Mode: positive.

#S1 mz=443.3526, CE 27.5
67.055,33 [C5H7+]; 69.071,24 [C5H9+]; 81.071,60 [C6H9+]; 91.055,29 [C7H7+]; 93.071,54 [C7H9+]; 95.086,100 [C7H11+]; 105.070,73 [C8H9+]; 107.086,77 [C8H11+]; 109.102,60 [C8H13+]; 119.086,83 [C9H11+]; 121.102,56 [C9H13+]; 133.101,59 [C10H13+]; 135.117,27 [C10H15+]; 145.101,41 [C11H13+]; 147.117,44 [C11H15+]; 157.101,24 [C12H13+]; 159.117,34 [C12H15+]; 161.133,34 [C12H17+]; 163.149,33 [C12H19+]; 173.133,35 [C13H17+]; 175.149,41 [C13H19+]; 187.149,36 [C14H19+]; 189.164,33 [C14H21+]; 191.143,32 [C13H19O+]; 203.180,92 [C15H23+]; 205.159,25 [C14H21O+]; 209.153,25; 443.355,26 [precursor]
ID: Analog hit: Panaxatriol | CC1(C)CCCC(C)(C2CCC3(C)C2C(O)CC2C4(C)CCC(O)C(C)(C)C4C(O)CC23C)O1 | [M+H-H2O]+ | delta -16.0313 | -CH4. Ion formula C29H47O3+. The formula is firmer than the structure.

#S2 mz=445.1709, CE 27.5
53.039,2; 69.034,5 [C4H5O+]; 81.034,6 [C5H5O+]; 85.029,7 [C4H5O2+]; 91.055,2; 93.070,2; 97.029,5 [C5H5O2+]; 103.055,21 [C8H7+]; 105.070,3; 107.086,18 [C8H11+]; 109.029,4 [C6H5O2+]; 119.086,2; 121.102,2; 127.039,5 [C6H7O3+]; 131.049,100 [C9H7O+]; 133.101,10 [C10H13+]; 135.117,3; 137.060,2; 149.060,7 [C9H9O2+]; 161.097,3; 167.107,2; 179.107,7 [C11H15O2+]; 197.117,56 [C11H17O3+]; 275.091,3; 293.102,9 [C15H17O6+]; 445.170,2 [precursor]
ID: C20H29O11+; most likely C20H28O11 as [M+H]+. No structure assigned. Class: Fatty Acyls.
Candidates for C20H28O11 [M+H]+, with the chance of each: 0.18 O=C(C=Cc1ccccc1)OCC1OC(OCC(O)C(O)C(O)CO)C(O)C(O)C1O (in silico); 0.82 not listed

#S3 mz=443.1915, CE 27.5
69.034,9 [C4H5O+]; 81.034,9 [C5H5O+]; 85.029,11 [C4H5O2+]; 85.065,31 [C5H9O+]; 91.055,12 [C7H7+]; 95.086,9 [C7H11+]; 105.070,8 [C8H9+]; 107.086,7 [C8H11+]; 119.049,12 [C8H7O+]; 119.086,8 [C9H11+]; 135.081,100 [C9H11O+]; 137.060,9 [C8H9O2+]; 147.044,26 [C9H7O2+]; 159.080,8 [C11H11O+]; 159.117,11 [C12H15+]; 163.039,14 [C9H7O3+]; 164.071,7; 172.089,9; 173.096,16 [C12H13O+]; 175.040,11 [C10H7O3+]; 187.112,40 [C13H15O+]; 199.112,7 [C14H15O+]; 203.106,14; 207.065,22 [C11H11O4+]; 215.106,25 [C14H15O2+]; 233.118,52 [C14H17O3+]; 245.117,33 [C15H17O3+]; 263.128,36 [C15H19O4+]
ID: C21H31O10+; most likely C21H30O10 as [M+H]+. No structure assigned. Class: Prenol lipids.
Candidates for C21H30O10 [M+H]+, with the chance of each: 0.09 CC(C=CC1(O)C(C)=CC(=O)CC1(C)COC1OC(CO)C(O)C(O)C1O)=CC(=O)O; 0.08 CC(C=CC1(O)C(COC2OC(CO)C(O)C(O)C2O)=CC(=O)CC1(C)C)=CC(=O)O; 0.83 not listed

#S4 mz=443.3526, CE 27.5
67.055,3; 81.071,3; 95.086,3; 109.102,5 [C8H13+]; 119.086,4; 137.096,10 [C9H13O+]; 165.091,100 [C10H13O2+]; 205.123,3; 443.353,3 [precursor]
ID: The ion is C29H47O3+. Class: Prenol lipids.

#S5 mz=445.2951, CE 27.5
55.055,12 [C4H7+]; 67.055,33 [C5H7+]; 69.071,12 [C5H9+]; 79.055,27 [C6H7+]; 81.071,28 [C6H9+]; 83.086,6 [C6H11+]; 91.055,35 [C7H7+]; 93.070,27 [C7H9+]; 95.086,20 [C7H11+]; 105.070,37 [C8H9+]; 107.086,10 [C8H11+]; 109.102,7 [C8H13+]; 117.070,16 [C9H9+]; 119.086,21 [C9H11+]; 121.102,9 [C9H13+]; 129.070,14 [C10H9+]; 131.086,30 [C10H11+]; 133.101,12 [C10H13+]; 143.086,12 [C11H11+]; 145.101,18 [C11H13+]; 155.086,6 [C12H11+]; 157.101,10 [C12H13+]; 169.101,6 [C13H13+]; 171.117,6 [C13H15+]; 353.248,10 [C24H33O2+]; 371.258,13 [C24H35O3+]; 389.269,14 [C24H37O4+]; 445.295,100 [precursor]
ID: The ion is C27H41O5+.

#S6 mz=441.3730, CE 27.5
55.055,3 [C4H7+]; 67.055,4 [C5H7+]; 69.071,7 [C5H9+]; 70.090,7; 81.071,9 [C6H9+]; 91.055,3 [C7H7+]; 93.071,8 [C7H9+]; 95.086,14 [C7H11+]; 105.071,5 [C8H9+]; 107.086,9 [C8H11+]; 109.102,9 [C8H13+]; 119.086,7 [C9H11+]; 121.101,10 [C9H13+]; 123.117,6 [C9H15+]; 133.101,7 [C10H13+]; 135.081,3 [C9H11O+]; 135.117,9 [C10H15+]; 137.133,4 [C10H17+]; 147.117,5 [C11H15+]; 149.096,9 [C10H13O+]; 149.133,4 [C11H17+]; 165.091,4 [C10H13O2+]; 177.164,3 [C13H21+]; 189.164,3 [C14H21+]; 235.170,5 [C15H23O2+]; 287.237,5 [C20H31O+]; 423.364,3 [C30H47O+]; 441.375,100 [precursor]
ID: C30H49O2+; most likely C30H48O2 as [M+H]+. No structure assigned. Class: Prenol lipids.
Candidates for C30H48O2 [M+H]+, with the chance of each: 0.08 allobetulone, CC1(C)CCC23CCC4(C)C(CCC5C6(C)CCC(=O)C(C)(C)C6CCC54C)C2C1OC3; 0.06 Canophyllal, CC1C(=O)CCC2C1(C)CCC1C2(C)CCC2(C)C3CC(C)(C)CCC3(C=O)CCC12C; 0.86 not listed

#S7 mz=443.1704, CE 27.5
81.071,11 [C6H9+]; 85.029,9 [C4H5O2+]; 85.066,22 [C5H9O+]; 91.055,12 [C7H7+]; 93.070,9 [C7H9+]; 95.086,12 [C7H11+]; 105.070,15 [C8H9+]; 107.086,8 [C8H11+]; 109.102,10 [C8H13+]; 123.044,8 [C7H7O2+]; 133.065,9 [C9H9O+]; 151.075,14 [C9H11O2+]; 153.055,10 [C8H9O3+]; 159.080,8 [C11H11O+]; 161.060,14 [C10H9O2+]; 165.091,31 [C10H13O2+]; 167.070,79 [C9H11O3+]; 175.076,41 [C11H11O2+]; 187.076,22 [C12H11O2+]; 199.075,8 [C13H11O2+]; 219.081,10 [C16H11O+]; 239.092,14 [C12H15O5+]; 249.091,8 [C17H13O2+]; 265.086,8 [C17H13O3+]; 339.123,100 [C20H19O5+]; 340.131,12 [C20H20O5+•]; 351.122,14; 352.131,8
ID: C24H27O8+; most likely C24H26O8 as [M+H]+. No structure assigned.

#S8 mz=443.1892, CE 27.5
55.055,4 [C4H7+]; 67.055,4 [C5H7+]; 69.034,4 [C4H5O+]; 69.071,11 [C5H9+]; 79.055,3 [C6H7+]; 81.034,3 [C5H5O+]; 81.071,7 [C6H9+]; 85.029,5 [C4H5O2+]; 85.065,5 [C5H9O+]; 91.054,3 [C7H7+]; 93.071,6 [C7H9+]; 95.086,9 [C7H11+]; 105.070,4 [C8H9+]; 107.086,6 [C8H11+]; 109.102,6 [C8H13+]; 111.117,3 [C8H15+]; 119.086,4 [C9H11+]; 121.101,5 [C9H13+]; 127.040,4 [C6H7O3+]; 145.101,2 [C11H13+]; 165.091,4 [C10H13O2+]; 167.071,5 [C9H11O3+]; 175.076,3 [C11H11O2+]; 177.164,6 [C13H21+]; 339.124,6; 357.189,7 [C16H30NaO7+]; 399.199,27 [C18H32NaO8+]; 443.189,100 [precursor]
ID: C19H32NaO10+; most likely C19H32O10 as [M+Na]+. No structure assigned.

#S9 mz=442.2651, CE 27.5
55.055,6 [C4H7+]; 57.034,21 [C3H5O+]; 61.029,11 [C2H5O2+]; 69.034,33 [C4H5O+]; 71.086,8 [C5H11+]; 73.029,48 [C3H5O2+]; 81.034,7 [C5H5O+]; 83.086,6 [C6H11+]; 85.029,100 [C4H5O2+]; 88.113,7; 97.029,45 [C5H5O2+]; 99.045,7 [C5H7O2+]; 100.113,12; 109.029,8 [C6H5O2+]; 111.044,6 [C6H7O2+]; 115.039,32 [C5H7O3+]; 127.039,24 [C6H7O3+]; 133.050,12 [C5H9O4+]; 145.050,55 [C6H9O4+]; 163.060,22 [C6H11O5+]; 165.091,12 [C10H13O2+]; 170.154,25 [C10H20NO+]; 182.154,15 [C11H20NO+]; 198.149,19 [C11H20NO2+]; 210.149,20 [C12H20NO2+]; 245.186,7; 293.195,6; 424.318,19
ID: The ion is C19H40NO10+. Class: Fatty Acyls.

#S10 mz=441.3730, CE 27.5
67.055,22 [C5H7+]; 81.071,48 [C6H9+]; 93.070,43 [C7H9+]; 95.086,100 [C7H11+]; 105.070,43 [C8H9+]; 107.086,70 [C8H11+]; 109.102,56 [C8H13+]; 119.086,54 [C9H11+]; 121.102,61 [C9H13+]; 123.117,21 [C9H15+]; 133.101,42 [C10H13+]; 135.117,50 [C10H15+]; 145.101,24 [C11H13+]; 147.117,36 [C11H15+]; 149.133,33 [C11H17+]; 159.117,26 [C12H15+]; 161.133,38 [C12H17+]; 163.148,32 [C12H19+]; 173.133,22 [C13H17+]; 175.148,31 [C13H19+]; 189.164,29 [C14H21+]; 191.180,60 [C14H23+]; 201.164,25 [C15H21+]; 203.180,23 [C15H23+]; 215.180,31 [C16H23+]; 233.190,28 [C16H25O+]; 423.363,88 [C30H47O+]; 441.374,95 [precursor]
ID: C30H49O2+; most likely C30H48O2 as [M+H]+. No structure assigned. Class: Prenol lipids.
Candidates, with the chance of each: 0.29 Soyaspongenol C, CC1(C)C=CC2(C)CCC3(C)C(=CCC4C5(C)CCC(O)C(C)(CO)C5CCC43C)C2C1 as [M+H]+; 0.08 soyasapogenol B, CC1(C)CC(O)C2(C)CCC3(C)C(=CCC4C5(C)CCC(O)C(C)(CO)C5CCC43C)C2C1 as [M+H-H2O]+; 0.03 CC1C(=O)CCC2C1(C)CCC1C2(C)CCC2(C)C3CC(C)(CO)CCC3(CO)CCC12C as [M+H-H2O]+; 0.60 not listed

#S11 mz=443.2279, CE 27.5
55.055,36 [C4H7+]; 69.034,37 [C4H5O+]; 81.071,15 [C6H9+]; 83.050,51 [C5H7O+]; 85.029,87 [C4H5O2+]; 91.055,16 [C7H7+]; 95.050,19 [C6H7O+]; 97.029,23 [C5H5O2+]; 101.060,31 [C5H9O2+]; 105.070,21 [C8H9+]; 107.086,15 [C8H11+]; 109.065,16 [C7H9O+]; 119.086,16 [C9H11+]; 121.102,19 [C9H13+]; 124.040,17; 127.039,19 [C6H7O3+]; 145.050,15 [C6H9O4+]; 145.101,15 [C11H13+]; 147.081,29 [C10H11O+]; 161.096,16 [C11H13O+]; 163.112,93 [C11H15O+]; 177.091,28 [C11H13O2+]; 181.122,43 [C11H17O2+]; 207.102,24 [C12H15O3+]; 245.154,20 [C16H21O2+]; 263.164,100 [C16H23O3+]; 281.175,47 [C16H25O4+]; 443.231,36 [precursor]
ID: The ion is C22H35O9+.

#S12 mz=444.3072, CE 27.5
55.055,3; 69.071,10 [C5H9+]; 70.066,3; 81.070,3; 86.097,100 [C5H12N+]; 95.086,3; 109.101,2; 119.086,2; 121.102,2; 186.149,69 [C10H20NO2+]; 214.144,27 [C11H20NO3+]; 314.196,15 [C16H28NO5+]; 338.342,3; 382.368,5; 399.286,30 [C21H39N2O5+]; 426.344,3; 427.280,3
ID: C22H42N3O6+; most likely C22H38N2O6 as [M+NH4]+. No structure assigned. Class: Peptidomimetics.
Candidates for C22H38N2O6 [M+NH4]+, with the chance of each: 0.34 Angolide, CCC(C)C1N=C(O)C(C(C)C)OC(=O)C(C(C)CC)N=C(O)C(C(C)C)OC1=O; 0.12 CC(C)C1OC(=O)C(C(C)C)N(C)C(=O)C(C(C)C)OC(=O)C(C(C)C)N(C)C1=O; 0.54 not listed

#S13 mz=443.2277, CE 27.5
67.055,24 [C5H7+]; 69.034,50 [C4H5O+]; 69.071,20 [C5H9+]; 79.055,18 [C6H7+]; 81.034,44 [C5H5O+]; 81.071,55 [C6H9+]; 85.029,96 [C4H5O2+]; 87.008,50 [C3H3O3+]; 91.055,19 [C7H7+]; 93.071,45 [C7H9+]; 95.086,68 [C7H11+]; 97.029,29 [C5H5O2+]; 99.045,18 [C5H7O2+]; 105.019,21 [C3H5O4+]; 105.070,20 [C8H9+]; 107.086,60 [C8H11+]; 109.029,42 [C6H5O2+]; 109.102,45 [C8H13+]; 119.086,17 [C9H11+]; 121.102,73 [C9H13+]; 123.117,42 [C9H15+]; 127.039,75 [C6H7O3+]; 135.117,34 [C10H15+]; 137.133,44 [C10H17+]; 145.050,23 [C6H9O4+]; 159.029,21 [C6H7O5+]; 177.164,100 [C13H21+]; 179.180,25 [C13H23+]
ID: The ion is C22H35O9+.

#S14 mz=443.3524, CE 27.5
67.055,2 [C5H7+]; 81.071,6 [C6H9+]; 93.070,5 [C7H9+]; 95.086,11 [C7H11+]; 105.070,5 [C8H9+]; 107.086,8 [C8H11+]; 109.102,5 [C8H13+]; 119.086,7 [C9H11+]; 121.065,2 [C8H9O+]; 121.102,7 [C9H13+]; 123.117,2 [C9H15+]; 133.101,5 [C10H13+]; 135.117,5 [C10H15+]; 145.101,2 [C11H13+]; 147.117,4 [C11H15+]; 149.133,2 [C11H17+]; 161.096,3 [C11H13O+]; 161.133,2 [C12H17+]; 173.132,2 [C13H17+]; 175.148,4 [C13H19+]; 177.163,3 [C13H21+]; 189.164,4 [C14H21+]; 217.158,2 [C15H21O+]; 231.174,5 [C16H23O+]; 235.170,3 [C15H23O2+]; 407.330,2; 425.341,12 [C29H45O2+]; 443.352,100 [precursor]
ID: The ion is C29H47O3+.

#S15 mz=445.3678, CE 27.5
55.055,10 [C4H7+]; 57.071,7 [C4H9+]; 67.055,3; 69.071,18 [C5H9+]; 71.086,2; 81.071,7 [C6H9+]; 83.086,12 [C6H11+]; 93.070,5 [C7H9+]; 95.086,7 [C7H11+]; 97.102,5 [C7H13+]; 107.086,5 [C8H11+]; 109.102,7 [C8H13+]; 111.117,3; 119.086,3; 135.081,3; 137.096,8 [C9H13O+]; 149.096,13 [C10H13O+]; 163.112,7 [C11H15O+]; 165.091,100 [C10H13O2+]; 177.091,5 [C11H13O2+]; 191.107,5 [C12H15O2+]; 203.107,4 [C13H15O2+]; 205.123,9 [C13H17O2+]; 231.138,3; 345.277,3; 415.154,3; 427.357,11 [C29H47O2+]; 430.177,5
ID: The ion is C29H49O3+. Class: Prenol lipids.

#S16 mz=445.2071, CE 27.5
69.034,13 [C4H5O+]; 85.029,40 [C4H5O2+]; 97.029,15 [C5H5O2+]; 105.070,8 [C8H9+]; 107.086,9 [C8H11+]; 121.065,8 [C8H9O+]; 127.039,8 [C6H7O3+]; 131.086,8 [C10H11+]; 135.081,32 [C9H11O+]; 145.050,8 [C6H9O4+]; 145.065,12 [C10H9O+]; 145.101,7 [C11H13+]; 149.060,9 [C9H9O2+]; 149.096,9 [C10H13O+]; 159.080,10 [C11H11O+]; 163.075,8 [C10H11O2+]; 172.089,7; 173.096,16 [C12H13O+]; 175.112,26 [C12H15O+]; 177.091,52 [C11H13O2+]; 187.112,10 [C13H15O+]; 191.070,17 [C11H11O3+]; 195.102,100 [C11H15O3+]; 205.086,40 [C12H13O3+]; 223.097,19 [C12H15O4+]; 229.122,12 [C15H17O2+]; 235.133,15 [C14H19O3+]; 247.133,55 [C15H19O3+]
ID: C21H33O10+; most likely C21H32O10 as [M+H]+. No structure assigned.

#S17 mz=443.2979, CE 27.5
60.057,7; 69.071,8 [C5H9+]; 70.066,19 [C4H8N+]; 86.097,96 [C5H12N+]; 112.087,3; 115.087,4 [C5H11N2O+]; 116.071,8 [C5H10NO2+]; 121.029,4 [C7H5O2+]; 122.032,2; 128.107,18 [C7H14NO+]; 130.098,3; 147.044,3; 156.113,8 [C7H14N3O+]; 158.093,8 [C6H12N3O2+]; 175.119,17 [C6H15N4O2+]; 271.177,8 [C12H23N4O3+]; 443.298,100 [precursor]
ID: C20H39N6O5+; most likely C20H38N6O5 as [M+H]+. No structure assigned.
Candidates for C20H38N6O5 [M+H]+, with the chance of each: 0.30 Leupeptin acid, CC(=O)NC(CC(C)C)C(=O)NC(CC(C)C)C(=O)NC(CCCN=C(N)N)C(=O)O; 0.70 not listed

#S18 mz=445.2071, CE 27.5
79.055,15 [C6H7+]; 81.071,27 [C6H9+]; 83.050,18 [C5H7O+]; 91.055,21 [C7H7+]; 93.071,25 [C7H9+]; 97.065,20 [C6H9O+]; 105.070,47 [C8H9+]; 107.086,32 [C8H11+]; 109.066,21 [C7H9O+]; 119.050,38 [C8H7O+]; 119.086,33 [C9H11+]; 121.065,16 [C8H9O+]; 125.060,24 [C7H9O2+]; 131.086,17 [C10H11+]; 143.070,16 [C7H11O3+]; 145.101,60 [C11H13+]; 159.080,15 [C11H11O+]; 159.117,34 [C12H15+]; 163.112,61 [C11H15O+]; 165.091,18 [C10H13O2+]; 173.097,98 [C12H13O+]; 187.112,47 [C13H15O+]; 191.107,18 [C12H15O2+]; 205.123,41 [C13H17O2+]; 215.107,64 [C14H15O2+]; 215.143,26 [C15H19O+]; 233.118,100 [C14H17O3+]; 251.128,27 [C14H19O4+]
ID: C21H33O10+; most likely C21H32O10 as [M+H]+. No structure assigned.

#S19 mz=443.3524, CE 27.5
67.055,9 [C5H7+]; 81.071,22 [C6H9+]; 93.070,24 [C7H9+]; 95.086,31 [C7H11+]; 105.070,16 [C8H9+]; 107.086,34 [C8H11+]; 109.102,19 [C8H13+]; 119.086,32 [C9H11+]; 121.102,24 [C9H13+]; 133.101,20 [C10H13+]; 135.117,19 [C10H15+]; 145.101,13 [C11H13+]; 147.117,14 [C11H15+]; 159.117,19 [C12H15+]; 161.133,19 [C12H17+]; 163.148,18 [C12H19+]; 173.133,10 [C13H17+]; 179.143,32 [C12H19O+]; 187.148,11 [C14H19+]; 199.148,11; 201.164,20 [C15H21+]; 203.180,22 [C15H23+]; 217.159,26 [C15H21O+]; 227.180,9 [C17H23+]; 235.169,42; 407.331,100 [C29H43O+]; 425.341,42 [C29H45O2+]; 443.352,41 [precursor]
ID: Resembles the [M+H-2H2O]+ spectrum of Protopanaxatriol (CC(C)=CCCC(C)(O)C1CCC2(C)C1C(O)CC1C3(C)CCC(O)C(C)(C)C3C(O)CC12C, m/z 441.3727); the precursor differs by +O -CH2. Ion formula C29H47O3+. The link is tentative.

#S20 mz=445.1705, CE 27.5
81.034,2; 83.086,3; 85.029,2; 91.055,7 [C7H7+]; 119.050,18 [C8H7O+]; 129.091,4 [C7H13O2+]; 147.044,100 [C9H7O2+]; 165.055,5 [C9H9O3+]; 177.055,3; 265.143,3; 291.087,3; 309.097,6 [C15H17O7+]
ID: C20H29O11+; most likely C20H28O11 as [M+H]+. No structure assigned. Class: Fatty Acyls.
Candidates for C20H28O11 [M+H]+, with the chance of each: 0.15 CC(O)(CO)C(O)COC1OC(COC(=O)C=Cc2ccc(O)cc2)C(O)C(O)C1O (in silico); 0.85 not listed

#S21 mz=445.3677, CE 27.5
55.055,10 [C4H7+]; 57.071,5 [C4H9+]; 67.055,5 [C5H7+]; 69.071,19 [C5H9+]; 81.071,8 [C6H9+]; 83.086,11 [C6H11+]; 93.070,3 [C7H9+]; 95.086,8 [C7H11+]; 97.102,5 [C7H13+]; 107.086,3 [C8H11+]; 109.102,7 [C8H13+]; 119.086,3 [C9H11+]; 121.102,3 [C9H13+]; 135.081,3 [C9H11O+]; 137.096,8 [C9H13O+]; 149.096,9 [C10H13O+]; 163.112,9; 165.055,4; 165.091,100 [C10H13O2+]; 175.112,3; 177.091,6; 191.107,6; 203.107,4; 205.122,7; 237.112,3; 377.232,3; 427.357,5; 445.367,11 [precursor]
ID: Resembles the [M+H]+ spectrum of alpha-TOCHOPHERYL ACETATE (CC(=O)Oc1c(C)c(C)c2c(c1C)CCC(C)(CCCC(C)CCCC(C)CCCC(C)C)O2, m/z 473.3989); the precursor differs by -C2H4. So [M+H]+ of C29H48O3. Treat the relationship as a lead only.

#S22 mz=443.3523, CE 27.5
67.055,20 [C5H7+]; 69.071,18 [C5H9+]; 79.055,16 [C6H7+]; 81.071,43 [C6H9+]; 93.071,39 [C7H9+]; 95.086,64 [C7H11+]; 105.070,37 [C8H9+]; 107.086,49 [C8H11+]; 109.102,37 [C8H13+]; 119.086,48 [C9H11+]; 121.102,46 [C9H13+]; 123.117,20 [C9H15+]; 133.101,32 [C10H13+]; 135.117,30 [C10H15+]; 145.101,22 [C11H13+]; 147.117,29 [C11H15+]; 149.133,19 [C11H17+]; 159.117,22 [C12H15+]; 161.133,19 [C12H17+]; 163.148,20 [C12H19+]; 173.133,16 [C13H17+]; 175.148,18 [C13H19+]; 189.164,22 [C14H21+]; 203.143,37 [C14H19O+]; 217.159,24 [C15H21O+]; 407.331,33 [C29H43O+]; 425.342,51 [C29H45O2+]; 443.353,100 [precursor]
ID: Level 3: related to the [M+H-2H2O]+ ion of Protopanaxatriol, CC(C)=CCCC(C)(O)C1CCC2(C)C1C(O)CC1C3(C)CCC(O)C(C)(C)C3C(O)CC12C, with +O -CH2 (+1.9793 Da). That gives C29H47O3+. The formula is firmer than the structure.

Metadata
Study organism: Forsythia viridissima
MS platform: Q Exactive
Data set: Reference metabolome of Forsythia viridissima, several tissues, redundant spectra removed
